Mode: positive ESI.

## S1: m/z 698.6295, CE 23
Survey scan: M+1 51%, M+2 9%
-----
102.1276 (1.00),
295.1029 (0.34),
509.4568 (0.33) C32H61O4+,
481.4264 (0.28) C30H57O4+,
537.4874 (0.28) C34H65O4+,
369.1219 (0.26),
239.0950 (0.26),
397.3312 (0.23) C24H45O4+,
202.0657 (0.21),
225.0426 (0.16),
453.3930 (0.15) C28H53O4+,
221.0853 (0.15),
386.1013 (0.13),
225.1426 (0.13),
174.1914 (0.13),
442.0915 (0.13),
83.0201 (0.12),
181.2021 (0.12),
78.9645 (0.12)
-----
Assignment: The ion is C42H84NO6+. Likely class: Glycerolipids. Elutes at 18.3 min.

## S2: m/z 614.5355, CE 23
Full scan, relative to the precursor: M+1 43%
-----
425.3621 (1.00) C26H49O4+,
453.3937 (0.61) C28H53O4+,
397.3311 (0.52) C24H45O4+,
415.2539 (0.24),
85.9388 (0.15),
358.0664 (0.15),
133.0862 (0.15),
519.5391 (0.14),
89.0599 (0.14),
523.7313 (0.13),
79.9865 (0.13),
102.1277 (0.13),
359.0634 (0.13)
-----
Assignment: Likely formula C36H68O6 ([M+NH4]+, ion C36H72NO6+). Likely class: Glycerolipids. Elutes at 18.4 min.

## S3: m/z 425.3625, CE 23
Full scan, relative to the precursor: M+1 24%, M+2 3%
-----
425.3623 (1.00) C26H49O4+ precursor,
155.1430 (0.11) C10H19O+,
81.0699 (0.07) C6H9+,
127.1116 (0.06) C8H15O+,
95.0855 (0.04) C7H11+,
57.0699 (0.04) C4H9+,
183.1742 (0.03) C12H23O+,
71.0854 (0.03) C5H11+,
99.0804 (0.02) C6H11O+,
109.1008 (0.02) C8H13+,
137.1326 (0.01) C10H17+,
103.0733 (0.01),
190.8028 (0.01),
90.9171 (0.01),
351.8718 (0.01),
194.1338 (0.01),
407.1887 (0.01),
83.0601 (0.01)
-----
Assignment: The ion is C26H49O4+. Possibly formed in the source. Elutes at 18.4 min.

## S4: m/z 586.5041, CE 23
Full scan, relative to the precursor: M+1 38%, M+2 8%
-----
397.3308 (1.00) C24H45O4+,
425.3622 (0.77) C26H49O4+,
133.0860 (0.50),
89.0598 (0.41),
569.4246 (0.24),
243.2314 (0.17) C15H31O2+,
369.3018 (0.14),
236.2527 (0.12),
97.9769 (0.10)
-----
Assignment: Best ion formula, uncertain: C34H68NO6+. Elutes at 18.4 min.

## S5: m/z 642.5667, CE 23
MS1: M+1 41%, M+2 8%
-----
453.3933 (1.00) C28H53O4+,
481.4236 (0.60) C30H57O4+,
102.1277 (0.46),
425.3623 (0.42) C26H49O4+,
397.3305 (0.28) C24H45O4+,
191.1062 (0.28) C12H15O2+,
407.0244 (0.17),
421.0693 (0.16),
575.6205 (0.16),
90.0540 (0.16),
102.1236 (0.15),
104.0757 (0.14)
-----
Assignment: The ion is C38H76NO6+. Likely class: Glycerolipids. Elutes at 18.3 min.

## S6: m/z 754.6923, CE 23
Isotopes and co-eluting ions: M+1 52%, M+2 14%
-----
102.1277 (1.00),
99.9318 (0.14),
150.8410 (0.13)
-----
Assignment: The ion is C46H92NO6+. Elutes at 18.3 min.

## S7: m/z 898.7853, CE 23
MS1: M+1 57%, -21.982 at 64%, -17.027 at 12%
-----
601.5180 (1.00) C39H69O4+,
599.5034 (0.70) C39H67O4+,
600.5081 (0.14),
603.5337 (0.09) C39H71O4+,
881.7587 (0.08) C57H101O6+ (NH3 lost),
231.0189 (0.06),
161.9314 (0.06),
436.4813 (0.05),
130.1173 (0.05),
162.0229 (0.05)
-----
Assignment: Lipid: TG 54:5 (C57H100O6, [M+NH4]+). Elutes at 18.4 min.

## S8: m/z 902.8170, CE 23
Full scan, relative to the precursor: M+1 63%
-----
603.5339 (1.00) C39H71O4+,
604.5365 (0.11),
605.5477 (0.10),
601.5182 (0.07) C39H69O4+,
602.5220 (0.05),
734.5226 (0.04),
832.4478 (0.04),
885.3719 (0.04),
565.3108 (0.04),
572.3701 (0.04),
543.2780 (0.04),
673.4844 (0.03),
100.9165 (0.03),
112.9158 (0.03),
715.3057 (0.03)
-----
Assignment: triacylglycerol; TG 54:3; C57H104O6; [M+NH4]+. Elutes at 18.3 min.

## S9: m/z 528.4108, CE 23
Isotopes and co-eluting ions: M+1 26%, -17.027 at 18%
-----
511.3850 (1.00) C26H55O9+ (NH3 lost),
133.0862 (0.87) C6H13O3+,
89.0598 (0.76) C4H9O2+,
266.1755 (0.73) C15H24NO3+,
177.1122 (0.49) C8H17O4+,
371.2283 (0.34) C16H35O9+,
528.4110 (0.31) C26H58NO9+ precursor,
165.0002 (0.28),
219.1939 (0.27),
114.9447 (0.27)
-----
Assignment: The ion is C26H58NO9+. Likely class: Organooxygen compounds. Elutes at 18.4 min.

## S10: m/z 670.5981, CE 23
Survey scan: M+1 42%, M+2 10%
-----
102.1277 (1.00),
481.4245 (0.62) C30H57O4+,
509.4559 (0.42) C32H61O4+,
425.3616 (0.21) C26H49O4+,
453.3910 (0.19),
98.0743 (0.16),
184.1564 (0.15),
369.3048 (0.13)
-----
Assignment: The ion is C40H80NO6+. Likely class: Glycerolipids. Elutes at 18.4 min.

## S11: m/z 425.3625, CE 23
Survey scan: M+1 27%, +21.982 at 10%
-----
425.3625 (1.00) C26H49O4+ precursor,
81.0700 (0.08) C6H9+,
155.1430 (0.08) C10H19O+,
127.1116 (0.06) C8H15O+,
183.1743 (0.04) C12H23O+,
95.0855 (0.04) C7H11+,
71.0855 (0.03) C5H11+,
57.0699 (0.03) C4H9+,
99.0806 (0.02) C6H11O+,
85.1010 (0.02) C6H13+,
109.1013 (0.01) C8H13+,
371.0374 (0.01),
52.9227 (0.01),
234.2747 (0.01)
-----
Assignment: The ion is C26H49O4+. Possibly formed in the source. Elutes at 18.2 min.

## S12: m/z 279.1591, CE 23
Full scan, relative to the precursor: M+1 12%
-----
149.0235 (1.00) C8H5O3+,
103.0391 (0.15) C4H7O3+,
167.0339 (0.15) C8H7O4+,
138.0672 (0.13) C8H10O2+•,
62.9731 (0.13)
-----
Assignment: The ion is C16H23O4+. Likely class: Benzene and substituted derivatives. Elutes at 18.5 min.

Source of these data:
Organism or sample type: Homo sapiens
Mass spectrometer: Thermo Orbitrap Exploris 240
Time: 72 hours post infection
Material: cultured fibroblast cells
Strain: HFF-hTERT fibroblasts
Treatment: HCMV infection (TB40/E-GFP)
Run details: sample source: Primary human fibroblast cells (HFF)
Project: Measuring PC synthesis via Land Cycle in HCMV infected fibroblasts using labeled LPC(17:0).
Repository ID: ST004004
